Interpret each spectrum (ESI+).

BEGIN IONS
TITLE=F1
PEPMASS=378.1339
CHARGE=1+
156.045 2
157.053 2
158.060 65 C10H8NO+
159.067 3
205.050 6 C11H9O4+ (loss of C11H11NO)
220.073 10 C12H12O4+•
330.077 8 C20H12NO4+ (loss of C2H8O)
332.129 1
346.107 7 C21H16NO4+ (loss of CH4O)
348.087 8 C20H14NO5+ (loss of C2H6)
360.122 8 C22H18NO4+ (loss of H2O)
363.110 3
378.134 100 C22H20NO5+ precursor
END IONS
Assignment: Ion formula C22H20NO5+; adduct and structure open. Observed at 317 s.

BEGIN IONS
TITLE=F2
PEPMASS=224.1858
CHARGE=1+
83.086 6 C6H11+ (loss of C4H15NO4)
89.060 100 C4H9O2+ from *CCOCCO
90.948 3
91.054 3
101.096 18 C6H13O+ from *CCOCCCC
107.071 5 C4H11O3+ from *OCCOCCO
113.964 44
119.049 3
131.974 19
132.959 2
133.086 29
137.964 3
141.959 23
145.122 15 C8H17O2+ from *CCOCCOCCCC
150.028 2
151.097 39 C6H15O4+ from *OCCOCCOCCO
155.975 14
156.982 3
159.948 2
159.969 37
174.993 3
177.957 9
182.985 4
200.973 9
207.159 35 C10H23O4+ (loss of NH3)
END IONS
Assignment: C10H22O4, seen as [M+NH4]+; assigned to Triethylene glycol monobutyl ether, CCCCOCCOCCOCCO. Observed at 320 s.
Candidates for C10H22O4 [M+NH4]+, with the chance of each: Triethylene glycol monobutyl ether, CCCCOCCOCCOCCO (98%) | other (2%)

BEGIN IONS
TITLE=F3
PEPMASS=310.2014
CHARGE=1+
95.086 6 C7H11+
101.096 5 C6H13O+
107.086 8 C8H11+
109.102 6 C8H13+
119.086 8 C9H11+ (loss of C8H17NO4)
121.102 6 C9H13+ (loss of C8H15NO4)
123.081 7 C8H11O+ (loss of C9H17NO3)
133.102 7 C10H13+ (loss of C7H15NO4)
135.117 5 C10H15+ (loss of C7H13NO4)
145.102 6 C11H13+ (loss of C6H15NO4)
147.117 8 C11H15+ (loss of C6H13NO4)
159.117 6 C12H15+ (loss of C5H13NO4)
173.133 9 C13H17+ (loss of C4H11NO4)
175.112 8 C12H15O+ (loss of C5H13NO3)
179.108 8 C11H15O2+ (loss of C6H13NO2)
187.112 5
187.149 10 C14H19+ (loss of C3H9NO4)
191.108 9 C12H15O2+ (loss of C5H13NO2)
201.129 5
201.164 5 C15H21+ (loss of C2H7NO4)
215.145 6
219.140 8
229.159 15 C16H21O+ (loss of CH7NO3)
231.175 7 C16H23O+ (loss of CH5NO3)
233.118 5 C14H17O3+ (loss of C3H11NO)
233.154 18 C15H21O2+ (loss of C2H7NO2)
247.133 7 C15H19O3+ (loss of C2H9NO)
247.170 43 C16H23O2+ (loss of CH5NO2)
257.155 13 C17H21O2+ (loss of 2 H2O + NH3)
275.130 7
275.164 59 C17H23O3+ (loss of H2O + NH3)
292.165 5
292.197 5
293.140 60
293.176 84 C17H25O4+ (loss of NH3)
310.202 100 C17H28NO4+ precursor
END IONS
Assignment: Likely formula C17H24O4 ([M+NH4]+, ion C17H28NO4+). Observed at 470 s.

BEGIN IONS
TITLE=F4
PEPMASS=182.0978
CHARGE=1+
97.045 3
112.967 2
123.024 95 C7H4FO+ (loss of C3H9N)
124.084 4
140.051 19 C7H7FNO+ (loss of C3H6)
182.098 100 C10H13FNO+ precursor
END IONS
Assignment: Likely formula C10H12FNO ([M+H]+, ion C10H13FNO+). Likely class: Benzene and substituted derivatives. Observed at 380 s.
Candidates for C10H12FNO [M+H]+, with the chance of each: 2-fluoro-N-propylbenzamide, CCCNC(=O)c1ccccc1F (30%) | 4-fluoro-N-propylbenzamide, CCCNC(=O)c1ccc(F)cc1 (10%) | other (60%)

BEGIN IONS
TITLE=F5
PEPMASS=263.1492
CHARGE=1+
91.075 26 C4H11O2+ (loss of C8H12O4)
101.023 100 C4H5O3+ (loss of C8H18O3)
106.995 3
119.034 12 C4H7O4+ (loss of C8H16O2)
141.055 5 C7H9O3+ (loss of C5H14O3)
159.065 58 C7H11O4+ (loss of C5H12O2)
173.081 11 C8H13O4+ (loss of C4H10O2)
191.092 18 C8H15O5+ (loss of C4H8O)
END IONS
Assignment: Ion formula C12H23O6+; adduct and structure open. Observed at 398 s.

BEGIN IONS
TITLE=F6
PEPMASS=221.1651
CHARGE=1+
87.081 1
90.977 4
95.060 1 C5H7N2+ (loss of C8H14O)
122.084 1
123.056 1
123.092 25 C7H11N2+ (loss of C6H10O)
147.092 1
157.018 1
159.091 1
160.100 11 C10H12N2+•
161.107 1
165.139 1
174.985 2
175.028 2
175.111 1
198.001 1
203.155 22 C13H19N2+ (loss of H2O)
221.165 100 C13H21N2O+ precursor
END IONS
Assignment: Likely formula C13H20N2O ([M+H]+, ion C13H21N2O+). Observed at 330 s.

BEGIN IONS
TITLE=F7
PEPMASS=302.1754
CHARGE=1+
107.049 9 C7H7O+ (loss of C11H17NO2)
135.081 100 C9H11O+ (loss of C9H13NO2)
267.138 11 C18H19O2+ (loss of H2O + NH3)
302.176 56 C18H24NO3+ precursor
END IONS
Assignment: Ion formula C18H24NO3+; adduct and structure open. Observed at 357 s.

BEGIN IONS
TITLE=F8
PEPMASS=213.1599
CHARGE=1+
83.022 1
84.960 11
88.076 2 C4H10NO+ (loss of C7H11NO)
91.054 1
93.070 1
102.970 4
107.086 2 C8H11+ (loss of C3H10N2O2)
109.065 2 C7H9O+ (loss of C4H12N2O)
110.060 3 C6H8NO+ (loss of C5H13NO)
111.044 1
111.080 1
120.981 2
124.076 1
125.097 1
125.987 1
135.080 1
143.997 5
149.097 1
152.107 23 C9H14NO+ (loss of C2H7NO)
153.091 3 C9H13O2+ (loss of C2H8N2)
155.070 1
162.007 1
165.138 1
168.139 1
170.105 1
178.122 1
185.108 4
195.149 17 C11H19N2O+ (loss of H2O)
196.133 38 C11H18NO2+ (loss of NH3)
213.160 100 C11H21N2O2+ precursor
END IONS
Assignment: Ion formula C11H21N2O2+; adduct and structure open. Observed at 192 s.

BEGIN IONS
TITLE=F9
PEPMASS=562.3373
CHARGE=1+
93.070 22 C7H9+
95.086 16 C7H11+
105.070 15 C8H9+
107.086 23 C8H11+
109.065 14 C7H9O+
109.101 13 C8H13+
119.086 32 C9H11+
121.065 10 C8H9O+
121.101 12 C9H13+
123.081 10 C8H11O+
128.071 11 C6H10NO2+
131.086 8 C10H11+
133.102 11 C10H13+
135.080 24 C9H11O+
137.096 10 C9H13O+
145.101 8 C11H13+
147.081 11 C10H11O+
147.117 12 C11H15+
149.097 8 C10H13O+
159.117 8 C12H15+
160.076 9 C10H10NO+
165.091 11 C10H13O2+
188.107 15 C12H14NO+
190.123 13 C12H16NO+
208.134 100 C12H18NO2+
220.134 51 C13H18NO2+
222.149 33 C13H20NO2+
234.113 18 C13H16NO3+
236.129 29 C13H18NO3+
250.144 15 C14H20NO3+
326.211 12 C21H28NO2+
344.222 17 C21H30NO3+
490.295 17 C31H40NO4+ (loss of H8O4)
508.306 45 C31H42NO5+ (loss of 3 H2O)
526.318 45 C31H44NO6+ (loss of 2 H2O)
544.325 35
END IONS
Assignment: Ion formula C31H48NO8+; adduct and structure open. Observed at 456 s.

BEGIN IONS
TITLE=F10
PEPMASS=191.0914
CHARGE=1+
91.075 6 C4H11O2+ (loss of C4H4O3)
101.023 100 C4H5O3+ (loss of C4H10O2)
105.963 19
116.966 9
119.034 5 C4H7O4+ (loss of C4H8O)
121.102 2
139.982 15
140.030 14
145.102 4
149.096 4
149.953 3
150.015 5
159.065 12 C7H11O4+ (loss of CH4O)
167.963 5
167.977 23
168.025 8
173.095 2
173.132 2
191.092 4 C8H15O5+ precursor
END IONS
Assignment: Likely formula C8H14O5 ([M+H]+, ion C8H15O5+). Observed at 400 s.
Candidates for C8H14O5 [M+H]+, with the chance of each: 4-(3-methoxypropoxy)-4-oxobutanoic acid, COCCCOC(=O)CCC(=O)O (49%) | 4-(2-methoxypropoxy)-4-oxobutanoic acid, COC(C)COC(=O)CCC(=O)O (7%) | 4-(4-hydroxybutoxy)-4-oxobutanoic acid, O=C(O)CCC(=O)OCCCCO (6%) | other (38%)

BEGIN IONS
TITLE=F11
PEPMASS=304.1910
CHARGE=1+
95.086 4 C7H11+
97.065 5 C6H9O+
138.091 4 C8H12NO+ (loss of C10H14O2)
143.086 4 C11H11+ (loss of C7H15NO3)
145.102 5 C11H13+ (loss of C7H13NO3)
150.092 5 C9H12NO+ (loss of C9H14O2)
157.101 9 C12H13+ (loss of C6H13NO3)
158.097 6 C11H12N+ (loss of C7H14O3)
159.117 9 C12H15+ (loss of C6H11NO3)
161.097 5 C11H13O+ (loss of C7H13NO2)
171.118 6 C13H15+ (loss of C5H11NO3)
172.112 4 C12H14N+ (loss of C6H12O3)
183.117 12 C14H15+ (loss of C4H11NO3)
195.103 4
198.128 5 C14H16N+ (loss of C4H10O3)
199.111 4 C14H15O+ (loss of C4H11NO2)
199.149 4
200.144 8 C14H18N+ (loss of C4H8O3)
201.128 28 C14H17O+ (loss of C4H9NO2)
202.124 12 C13H16NO+ (loss of C5H10O2)
209.133 8 C16H17+ (loss of C2H9NO3)
210.128 29 C15H16N+ (loss of C3H10O3)
211.112 11 C15H15O+ (loss of C3H11NO2)
223.149 5 C17H19+ (loss of CH7NO3)
225.152 10 C16H19N+•
226.160 6
228.139 20 C15H18NO+ (loss of C3H8O2)
229.123 16 C15H17O2+ (loss of C3H9NO)
241.159 5 C17H21O+ (loss of CH5NO2)
244.171 5
251.142 5
268.170 42 C18H22NO+ (loss of 2 H2O)
269.154 5 C18H21O2+ (loss of H2O + NH3)
286.180 53 C18H24NO2+ (loss of H2O)
287.165 4 C18H23O3+ (loss of NH3)
304.191 100 C18H26NO3+ precursor
END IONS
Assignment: Ion formula C18H26NO3+; adduct and structure open. Observed at 350 s.

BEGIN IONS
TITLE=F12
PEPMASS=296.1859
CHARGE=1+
83.085 2
95.086 5 C7H11+
97.065 2
119.085 4 C9H11+ (loss of C7H15NO4)
121.101 3 C9H13+ (loss of C7H13NO4)
123.081 6 C8H11O+ (loss of C8H15NO3)
124.084 5
131.086 2 C10H11+ (loss of C6H15NO4)
133.101 3 C10H13+ (loss of C6H13NO4)
137.060 4
163.076 10 C10H11O2+ (loss of C6H15NO2)
171.117 8 C13H15+ (loss of C3H11NO4)
173.133 14 C13H17+ (loss of C3H9NO4)
177.091 3 C11H13O2+ (loss of C5H13NO2)
183.065 4
187.148 43 C14H19+ (loss of C2H7NO4)
189.164 3
197.132 2 C15H17+ (loss of CH9NO4)
201.075 2
215.143 11 C15H19O+ (loss of CH7NO3)
217.123 4
219.138 4 C14H19O2+ (loss of C2H7NO2)
233.154 90 C15H21O2+ (loss of CH5NO2)
243.138 8 C16H19O2+ (loss of 2 H2O + NH3)
261.149 24 C16H21O3+ (loss of H2O + NH3)
264.160 3
279.159 100 C16H23O4+ (loss of NH3)
296.188 17 C16H26NO4+ precursor
END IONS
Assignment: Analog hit: Ambrosic acid | C=C(C(=O)O)C1CC2(C)C(=O)CCC23OC1CC3C | [M+NH4]+ | delta +14.0157 | +CH2. Likely C16H22O4, observed as [M+NH4]+. The link is tentative. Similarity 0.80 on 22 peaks. Observed at 473 s.

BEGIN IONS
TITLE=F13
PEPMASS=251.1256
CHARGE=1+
109.065 4 C7H9O+ (loss of C5H11NaO3)
111.006 4 C3H4NaO3+ (loss of C9H16O)
123.081 2 C8H11O+ (loss of C4H9NaO3)
126.128 2
145.102 2 C11H13+ (loss of CH7NaO4)
161.998 2
163.074 2
163.110 22 C9H16NaO+ (loss of C3H4O3)
167.107 2 C10H15O2+ (loss of C2H5NaO2)
187.028 6
189.126 3 C11H18NaO+ (loss of CH2O3)
191.068 2 C9H12NaO3+ (loss of C3H8O)
191.107 2 C12H15O2+ (loss of H5NaO2)
193.085 5 C9H14NaO3+ (loss of C3H6O)
205.039 4
205.120 12 C11H18NaO2+ (loss of CH2O2)
233.116 10 C12H18NaO3+ (loss of H2O)
233.153 2
251.126 100 C12H20NaO4+ precursor
END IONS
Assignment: Likely formula C12H20O4 ([M+Na]+, ion C12H20NaO4+). Observed at 316 s.

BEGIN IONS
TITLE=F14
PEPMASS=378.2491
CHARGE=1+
85.101 7 C6H13+
110.060 2
128.071 5 C6H10NO2+
129.055 3
146.081 17 C6H12NO3+
147.065 16 C6H11O4+
164.092 34 C6H14NO4+
169.159 3
174.077 3
192.087 24 C7H14NO5+ (loss of C11H22O2)
210.097 100 C7H16NO6+ (loss of C11H20O)
360.239 8 C18H34NO6+ (loss of H2O)
378.251 8 C18H36NO7+ precursor
END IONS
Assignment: Likely formula C18H35NO7 ([M+H]+, ion C18H36NO7+). Observed at 431 s.

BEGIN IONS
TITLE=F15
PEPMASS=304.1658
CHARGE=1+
177.102 3
189.102 18 C11H13N2O+ (loss of C5H9NO2)
231.114 2
287.139 79 C16H19N2O3+ (loss of NH3)
304.165 100 C16H22N3O3+ precursor
END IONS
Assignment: Ion formula C16H22N3O3+; adduct and structure open. Observed at 212 s.

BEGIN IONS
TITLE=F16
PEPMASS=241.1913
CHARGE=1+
110.060 3 C6H8NO+ (loss of C7H17NO)
121.101 1
124.076 2 C7H10NO+ (loss of C6H15NO)
125.060 1
126.092 1
135.117 1
163.112 1
170.105 1
180.139 15 C11H18NO+ (loss of C2H7NO)
181.047 2
181.123 1
193.171 1
199.997 1
206.154 1
223.181 14 C13H23N2O+ (loss of H2O)
224.165 36 C13H22NO2+ (loss of NH3)
241.191 100 C13H25N2O2+ precursor
END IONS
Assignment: Ion formula C13H25N2O2+; adduct and structure open. Observed at 303 s.

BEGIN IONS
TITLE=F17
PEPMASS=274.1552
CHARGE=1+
84.960 2
146.097 3 C10H12N+ (loss of C5H8N2O2)
176.938 2
204.933 2
211.124 4 C14H15N2+ (loss of CH5NO2)
212.143 2
227.106 25 C13H13N3O+•
228.113 3
232.928 7
239.118 18 C15H15N2O+ (loss of H2O + NH3)
241.121 39 C14H15N3O+•
241.146 2
250.939 6
256.145 75 C15H18N3O+ (loss of H2O)
257.128 4 C15H17N2O2+ (loss of NH3)
274.155 100 C15H20N3O2+ precursor
END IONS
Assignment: Likely formula C15H19N3O2 ([M+H]+, ion C15H20N3O2+). Observed at 212 s.

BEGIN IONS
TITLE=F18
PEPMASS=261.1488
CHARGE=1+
83.049 9
93.070 7 C7H9+ (loss of C9H12O3)
105.070 8 C8H9+ (loss of C8H12O3)
107.086 11 C8H11+ (loss of C8H10O3)
109.065 6 C7H9O+ (loss of C9H12O2)
119.086 8 C9H11+ (loss of C7H10O3)
123.081 6 C8H11O+ (loss of C8H10O2)
131.086 12 C10H11+ (loss of C6H10O3)
133.101 9 C10H13+ (loss of C6H8O3)
135.081 6 C9H11O+ (loss of C7H10O2)
143.086 6 C11H11+ (loss of C5H10O3)
145.101 14 C11H13+ (loss of C5H8O3)
149.096 10
157.101 9 C12H13+ (loss of C4H8O3)
159.081 19 C11H11O+ (loss of C5H10O2)
159.117 15 C12H15+ (loss of C4H6O3)
161.096 8 C11H13O+ (loss of C5H8O2)
171.117 10 C13H15+ (loss of C3H6O3)
173.096 15 C12H13O+ (loss of C4H8O2)
173.133 18 C13H17+ (loss of C3H4O3)
175.112 6 C12H15O+ (loss of C4H6O2)
177.091 10 C11H13O2+ (loss of C5H8O)
183.117 6 C14H15+ (loss of C2H6O3)
187.076 9 C12H11O2+ (loss of C4H10O)
187.112 10 C13H15O+ (loss of C3H6O2)
187.147 11 C14H19+ (loss of C2H2O3)
197.133 14 C15H17+ (loss of CH2O2 + H2O)
201.091 6
201.127 46 C14H17O+ (loss of C2H4O2)
203.107 7
205.086 7 C12H13O3+ (loss of C4H8)
215.143 45 C15H19O+ (loss of CH2O2)
219.138 7 C14H19O2+ (loss of C2H2O)
225.127 9 C16H17O+ (loss of 2 H2O)
243.138 40 C16H19O2+ (loss of H2O)
261.149 100 C16H21O3+ precursor
END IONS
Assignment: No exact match. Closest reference: Terrecyclic Acid, C=C1C(=O)CC2C3CCC(C(=O)O)C12CC3(C)C ([M+H]+ 249.1485), shifted by +12.0000 (+C). Likely C16H20O3, observed as [M+H]+. The link is tentative. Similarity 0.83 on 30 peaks. Observed at 450 s.

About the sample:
Source given for the study: environmental samples
Mass spectrometer: Q Exactive
Study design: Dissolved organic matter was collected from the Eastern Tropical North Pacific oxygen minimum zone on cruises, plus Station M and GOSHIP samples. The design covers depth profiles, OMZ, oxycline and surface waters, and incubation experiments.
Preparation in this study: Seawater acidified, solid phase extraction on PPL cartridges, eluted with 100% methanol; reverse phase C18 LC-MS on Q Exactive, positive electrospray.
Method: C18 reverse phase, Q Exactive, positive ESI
Extract: solid phase extraction (PPL), methanol
Material: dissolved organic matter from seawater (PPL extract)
Title: Lab ETNP 2017 and 2018
